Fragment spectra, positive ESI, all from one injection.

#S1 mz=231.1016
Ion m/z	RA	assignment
105.070	2.3
129.070	2.4
131.049	20.8	C9H7O+ (C5H8O2 lost)
131.086	2.3
137.060	2.1
143.086	4.4	C11H11+ (C3H4O3 lost)
145.101	2.5
157.101	5.1	C12H13+ (C2H2O3 lost)
159.044	3.7
161.060	3.3
161.096	2.4
171.081	3.1
171.117	4.3
185.096	4.7	C13H13O+ (CH2O2 lost)
185.133	5.0
189.055	100.0	C11H9O3+ (C3H6 lost)
189.128	2.5
203.070	8.3	C12H11O3+ (C2H4 lost)
203.107	2.4
213.091	5.4	C14H13O2+ (H2O lost)
213.127	4.1
231.101	19.7	C14H15O3+ precursor
Annotation: Composition C14H15O3+; not identified further. Likely class: Coumarins and derivatives. Eluted at 6.2 min.

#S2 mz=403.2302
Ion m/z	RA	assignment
331.209	86.2	C15H32NaO6+ (C3H4O2 lost)
367.192	1.8
385.162	2.0
403.230	100.0	C18H36NaO8+ precursor
Annotation: Likely formula C18H36O8 ([M+Na]+, ion C18H36NaO8+). Likely class: Carboxylic acids and derivatives. Eluted at 6.2 min.
Candidates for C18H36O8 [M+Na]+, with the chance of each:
CCC(C)COCCOCCOCCOCCOCCOCCC(=O)O: 0.27
CCCCCOCCOCCOCCOCCOCCOCCC(=O)O: 0.22
CC(O)COC(C)COC(C)COC(C)COC(C)COCCC(=O)O: 0.05
something else: 0.46

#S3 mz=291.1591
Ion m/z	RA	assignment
95.086	10.5	C7H11+ (C10H12O4 lost)
101.060	11.4	C5H9O2+ (C12H14O2 lost)
107.086	12.8	C8H11+ (C9H12O4 lost)
119.086	10.7	C9H11+ (C8H12O4 lost)
133.101	10.6	C10H13+ (C7H10O4 lost)
143.086	11.9	C11H11+ (C6H12O4 lost)
145.101	16.4	C11H13+ (C6H10O4 lost)
157.101	15.3	C12H13+ (C5H10O4 lost)
159.081	10.9	C11H11O+ (C6H12O3 lost)
159.117	12.8	C12H15+ (C5H8O4 lost)
161.096	13.6	C11H13O+ (C6H10O3 lost)
171.117	14.9	C13H15+ (C4H8O4 lost)
173.096	10.0	C12H13O+ (C5H10O3 lost)
177.091	11.1	C11H13O2+ (C6H10O2 lost)
185.132	11.7
199.112	10.2	C14H15O+ (C3H8O3 lost)
213.127	10.5	C15H17O+ (C2H6O3 lost)
217.122	9.8	C14H17O2+ (C3H6O2 lost)
227.108	12.4	C15H15O2+ (C2H8O2 lost)
227.143	19.0	C16H19O+ (CH2O2 + H2O lost)
231.102	14.0	C14H15O3+ (C3H8O lost)
231.138	15.2	C15H19O2+ (C2H4O2 lost)
245.117	18.5	C15H17O3+ (C2H6O lost)
245.154	25.0	C16H21O2+ (CH2O2 lost)
255.138	10.9	C17H19O2+ (2 H2O lost)
273.113	20.4
273.149	32.6	C17H21O3+ (H2O lost)
291.158	100.0	C17H23O4+ precursor
Annotation: Composition C17H23O4+; not identified further. Eluted at 6.2 min.

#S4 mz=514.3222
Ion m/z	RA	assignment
81.071	8.3	C6H9+
83.050	5.1	C5H7O+
87.045	6.2	C4H7O2+
89.060	36.7	C4H9O2+
95.086	4.6	C7H11+
97.065	4.7	C6H9O+
99.045	100.0	C5H7O2+
99.081	15.3	C6H11O+
105.070	4.4	C8H9+
107.086	6.3	C8H11+
112.112	8.2
115.075	9.1	C6H11O2+
117.055	15.6	C5H9O3+
121.102	5.2	C9H13+
131.071	7.5	C6H11O3+
133.086	32.2	C6H13O3+
133.102	5.2	C10H13+
135.081	4.5	C9H11O+
143.107	7.1	C8H15O2+
149.097	4.3	C10H13O+
151.076	4.3	C9H11O2+
177.113	6.3	C8H17O4+
182.154	38.4	C11H20NO+
215.128	30.7	C11H19O4+
259.154	7.7
303.181	7.2
461.220	5.6
497.295	7.9
Annotation: Composition C23H48NO11+; not identified further. Eluted at 6.5 min.

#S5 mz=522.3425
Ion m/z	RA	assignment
81.034	1.6
81.070	2.6
82.066	2.2
91.055	1.8
93.070	5.1	C7H9+
109.065	2.1
110.097	73.6	C7H12N+
150.128	1.7
154.122	1.9
430.331	4.2	C27H44NO3+ (C2H4O4 lost)
448.342	9.9	C27H46NO4+ (C2H2O3 lost)
468.310	1.7
486.321	14.2	C29H44NO5+ (2 H2O lost)
504.332	49.9	C29H46NO6+ (H2O lost)
522.343	100.0	C29H48NO7+ precursor
Annotation: Composition C29H48NO7+; not identified further. Eluted at 6.5 min.

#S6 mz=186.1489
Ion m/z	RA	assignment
79.055	4.6	C6H7+ (C4H13NO2 lost)
81.071	100.0	C6H9+ (C4H11NO2 lost)
83.086	4.5	C6H11+ (C4H9NO2 lost)
85.065	28.5	C5H9O+ (C5H11NO lost)
91.055	9.9	C7H7+ (C3H13NO2 lost)
93.070	2.8
95.086	4.6	C7H11+ (C3H9NO2 lost)
97.102	2.2
105.070	4.6	C8H9+ (C2H11NO2 lost)
107.086	6.3	C8H11+ (C2H9NO2 lost)
109.102	12.6	C8H13+ (C2H7NO2 lost)
123.117	29.6	C9H15+ (CH5NO2 lost)
126.055	4.1
133.101	26.2	C10H13+ (2 H2O + NH3 lost)
144.066	2.1
151.112	16.0	C10H15O+ (H2O + NH3 lost)
169.122	13.3	C10H17O2+ (NH3 lost)
186.149	6.2	C10H20NO2+ precursor
Annotation: Composition C10H20NO2+; not identified further. Eluted at 6.6 min.

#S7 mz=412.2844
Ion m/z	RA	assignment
87.045	2.6	C4H7O2+
93.070	4.2	C7H9+
95.086	2.3	C7H11+
99.045	2.8	C5H7O2+
110.097	10.8	C7H12N+
115.076	2.3	C6H11O2+
119.086	2.4	C9H11+
131.070	15.1	C6H11O3+
135.080	2.4	C9H11O+
137.096	4.9	C9H13O+
149.096	2.4	C10H13O+
161.096	2.8	C11H13O+
163.076	2.6	C10H11O2+
189.091	5.0	C12H13O2+
258.185	39.4	C17H24NO+ (C9H14O2 lost)
270.185	16.4	C18H24NO+ (C8H14O2 lost)
288.196	4.6	C18H26NO2+ (C8H12O lost)
313.143	2.3
313.180	2.3	C20H25O3+ (C6H13N lost)
331.154	4.6
331.191	2.9
349.165	3.9
359.186	4.4
377.156	7.3
377.204	4.5
394.274	9.9	C26H36NO2+ (H2O lost)
395.166	5.2
412.285	100.0	C26H38NO3+ precursor
Annotation: Composition C26H38NO3+; not identified further. Eluted at 6.6 min.

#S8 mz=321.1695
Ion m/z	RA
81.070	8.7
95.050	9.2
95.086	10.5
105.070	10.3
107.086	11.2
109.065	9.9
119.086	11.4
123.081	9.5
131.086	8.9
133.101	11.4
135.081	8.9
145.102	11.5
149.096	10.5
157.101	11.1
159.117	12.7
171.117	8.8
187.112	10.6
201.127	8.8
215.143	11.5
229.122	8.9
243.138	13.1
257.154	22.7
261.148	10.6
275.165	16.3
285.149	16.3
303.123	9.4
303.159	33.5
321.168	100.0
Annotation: Unknown. Eluted at 6.6 min.

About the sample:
Source given for the study: environmental samples
Instrument: Q Exactive
Preparation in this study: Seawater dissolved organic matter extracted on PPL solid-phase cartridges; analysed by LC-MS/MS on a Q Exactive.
Extract: PPL solid phase extraction
Material: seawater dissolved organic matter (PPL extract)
Setting: coastal survey (SMART)
Title: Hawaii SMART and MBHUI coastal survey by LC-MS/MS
Keywords: DOM, Hawaii, Non-targeted LC-MS/MS
